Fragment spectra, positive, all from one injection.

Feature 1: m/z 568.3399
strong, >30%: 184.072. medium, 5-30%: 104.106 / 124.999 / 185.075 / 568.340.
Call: lysophosphatidylcholine; LPC 22:6; C30H50NO7P; [M+H]+. RT 379 s.
Peak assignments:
  568.340 C30H51NO7P+ (precursor)
  184.072 C5H15NO4P+
  124.999 C2H6O4P+
  104.106 C5H14NO+

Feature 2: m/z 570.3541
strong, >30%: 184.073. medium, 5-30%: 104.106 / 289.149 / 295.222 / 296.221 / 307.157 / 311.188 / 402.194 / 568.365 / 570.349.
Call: Lipid: LPC 22:5 (C30H52NO7P, [M+H]+). RT 396 s.
Peak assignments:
  570.349 C30H53NO7P+ (precursor)
  307.157 C20H21NO2+•
  296.221 C17H30NO3+
  184.073 C5H15NO4P+
  104.106 C5H14NO+

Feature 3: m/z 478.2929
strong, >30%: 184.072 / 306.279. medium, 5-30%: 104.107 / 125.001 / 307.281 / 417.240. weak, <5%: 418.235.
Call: lysophosphatidylcholine; LPC 15:2; C23H44NO7P; [M+H]+. The chain is known only by its carbons and double bonds. RT 362 s.
Peak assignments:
  418.235 C20H37NO6P+
  417.240 C21H38O6P+
  306.279 C20H36NO+
  184.072 C5H15NO4P+
  104.107 C5H14NO+

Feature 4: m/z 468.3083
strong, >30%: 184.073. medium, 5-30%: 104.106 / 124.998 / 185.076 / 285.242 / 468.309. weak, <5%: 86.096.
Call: lysophosphatidylcholine; LPC 14:0; C22H46NO7P; [M+H]+. Branching and the place of the chain on the backbone are not determined. RT 353 s.
Peak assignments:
  468.309 C22H47NO7P+ (precursor)
  285.242 C17H33O3+
  184.073 C5H15NO4P+
  124.998 C2H6O4P+
  104.106 C5H14NO+
  86.096 C5H12N+

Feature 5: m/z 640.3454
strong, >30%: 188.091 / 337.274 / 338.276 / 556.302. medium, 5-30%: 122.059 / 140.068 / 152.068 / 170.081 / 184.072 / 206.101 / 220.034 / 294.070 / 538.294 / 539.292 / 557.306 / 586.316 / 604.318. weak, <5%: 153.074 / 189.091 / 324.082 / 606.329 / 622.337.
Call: Likely formula C29H54NO12P ([M+H]+, ion C29H55NO12P+). Likely class: Glycerophospholipids. RT 367 s.
Structure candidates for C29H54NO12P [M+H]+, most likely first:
  CCCCCC=CCC=CCCCCCCCC(=O)OCC(O)COP(=O)(O)OCCNCC1(O)OCC(O)C(O)C1O: 0.44
  CCCCCC=CCC=CCCCCCCCC(=O)OC(CO)COP(=O)(O)OCCNCC1(O)OCC(O)C(O)C1O: 0.27
  Hexosyl LPE 18:2, CCCCCC=CCC=CCCCCCCCC(=O)OC(CO)COP(=O)(O)OCCNC1OC(CO)C(O)C(O)C1O: 0.06
  none of these: 0.23
Peak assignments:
  604.318 C29H51NO10P+
  556.302 C28H47NO8P+
  539.292 C25H48O10P+
  538.294 C21H49NO12P+
  337.274 C21H37O3+
  324.082 C11H19NO8P+
  294.070 C10H17NO7P+
  220.034 C7H11NO5P+
  206.101 C8H16NO5+
  189.091 C12H13O2+
  188.091 C8H14NO4+
  184.072 C5H15NO4P+
  170.081 C8H12NO3+
  122.059 C7H8NO+

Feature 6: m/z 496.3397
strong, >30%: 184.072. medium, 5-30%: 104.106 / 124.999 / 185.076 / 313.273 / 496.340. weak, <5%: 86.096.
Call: Fragments are those of a lysophosphatidylcholine. Mass fits LPC 16:0, C24H50NO7P, as [M+H]+. RT 389 s.
Peak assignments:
  496.340 C24H51NO7P+ (precursor)
  313.273 C19H37O3+
  184.072 C5H15NO4P+
  124.999 C2H6O4P+
  104.106 C5H14NO+
  86.096 C5H12N+

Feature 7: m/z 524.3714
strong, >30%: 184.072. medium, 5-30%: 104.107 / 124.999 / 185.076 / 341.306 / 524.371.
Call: Lipid: LPC 18:0 (C26H54NO7P, [M+H]+). RT 427 s.
Peak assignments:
  524.371 C26H55NO7P+ (precursor)
  184.072 C5H15NO4P+
  124.999 C2H6O4P+
  104.107 C5H14NO+

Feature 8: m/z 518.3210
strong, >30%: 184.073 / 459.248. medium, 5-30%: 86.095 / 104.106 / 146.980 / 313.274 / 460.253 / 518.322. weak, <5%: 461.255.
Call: C24H50NO7P, [M+Na]+: LPC 16:0 or an isomer (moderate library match). RT 390 s.
Peak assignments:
  518.322 C24H50NNaO7P+ (precursor)
  459.248 C21H41NaO7P+
  146.980 C2H5NaO4P+
  104.106 C5H14NO+
  86.095 C5H12N+

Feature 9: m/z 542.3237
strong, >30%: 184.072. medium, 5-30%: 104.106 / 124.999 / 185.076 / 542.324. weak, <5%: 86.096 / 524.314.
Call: Lipid: LPC 20:5 (C28H48NO7P, [M+H]+). RT 360 s.
Peak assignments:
  542.324 C28H49NO7P+ (precursor)
  524.314 C28H47NO6P+
  184.072 C5H15NO4P+
  124.999 C2H6O4P+
  104.106 C5H14NO+
  86.096 C5H12N+

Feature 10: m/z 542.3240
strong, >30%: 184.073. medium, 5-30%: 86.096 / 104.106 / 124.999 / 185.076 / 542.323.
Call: Lipid: LPC 20:5 (C28H48NO7P, [M+H]+). RT 361 s.
Peak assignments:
  542.323 C28H49NO7P+ (precursor)
  184.073 C5H15NO4P+
  124.999 C2H6O4P+
  104.106 C5H14NO+
  86.096 C5H12N+

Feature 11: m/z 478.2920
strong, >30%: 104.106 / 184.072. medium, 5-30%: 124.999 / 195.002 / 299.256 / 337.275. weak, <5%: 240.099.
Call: Ion formula C23H45NO7P+; adduct and structure open. RT 370 s.
Peak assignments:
  299.256 C18H35O3+
  240.099 C8H19NO5P+
  184.072 C5H15NO4P+
  124.999 C2H6O4P+
  104.106 C5H14NO+

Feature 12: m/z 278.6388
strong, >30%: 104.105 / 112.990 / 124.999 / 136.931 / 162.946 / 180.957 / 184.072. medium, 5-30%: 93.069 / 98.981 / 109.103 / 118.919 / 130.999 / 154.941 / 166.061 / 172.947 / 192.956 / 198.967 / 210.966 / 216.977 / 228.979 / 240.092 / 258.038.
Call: Not annotated. RT 358 s.

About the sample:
Sample origin: Mus musculus
Mass spectrometer: maXis
Study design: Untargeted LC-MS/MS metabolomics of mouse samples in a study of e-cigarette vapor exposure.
Extract: methanol
Method: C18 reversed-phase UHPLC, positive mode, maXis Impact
Project: SEED - - E-cig
